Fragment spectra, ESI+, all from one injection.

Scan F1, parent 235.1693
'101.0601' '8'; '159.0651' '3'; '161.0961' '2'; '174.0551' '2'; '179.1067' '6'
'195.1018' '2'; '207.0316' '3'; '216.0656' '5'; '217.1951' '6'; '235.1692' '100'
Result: The ion is C15H23O2+. tR 23.6 min.
Assigned peaks: 101.0601 C5H9O2+ | 161.0961 C11H13O+ | 179.1067 C11H15O2+ | 235.1692 C15H23O2+ (precursor)

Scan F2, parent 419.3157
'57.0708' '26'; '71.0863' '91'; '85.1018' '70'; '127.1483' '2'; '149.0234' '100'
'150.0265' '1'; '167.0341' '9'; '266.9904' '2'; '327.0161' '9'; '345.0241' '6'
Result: The ion is C26H43O4+. Likely class: Benzene and substituted derivatives. tR 23.8 min.
Assigned peaks: 57.0708 C4H9+ | 71.0863 C5H11+ | 85.1018 C6H13+ | 149.0234 C8H5O3+ | 167.0341 C8H7O4+

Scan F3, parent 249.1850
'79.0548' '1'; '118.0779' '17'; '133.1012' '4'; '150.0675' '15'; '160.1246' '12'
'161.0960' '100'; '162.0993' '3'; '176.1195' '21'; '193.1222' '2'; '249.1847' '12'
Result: The ion is C16H25O2+. tR 23.8 min.
Assigned peaks: 118.0779 C9H10+• | 150.0675 C9H10O2+• | 160.1246 C12H16+• | 161.0960 C11H13O+ | 176.1195 C12H16O+• | 249.1847 C16H25O2+ (precursor)

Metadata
Organism or sample type: Aspergillus nidulans
Instrument: Q Exactive
Study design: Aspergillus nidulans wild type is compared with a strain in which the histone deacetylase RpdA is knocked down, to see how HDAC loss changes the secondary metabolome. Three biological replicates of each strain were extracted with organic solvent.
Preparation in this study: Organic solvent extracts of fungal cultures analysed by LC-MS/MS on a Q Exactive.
Genotype: rpdA knockdown
Strain: FGSC A4
Extract: organic solvent extract
Title: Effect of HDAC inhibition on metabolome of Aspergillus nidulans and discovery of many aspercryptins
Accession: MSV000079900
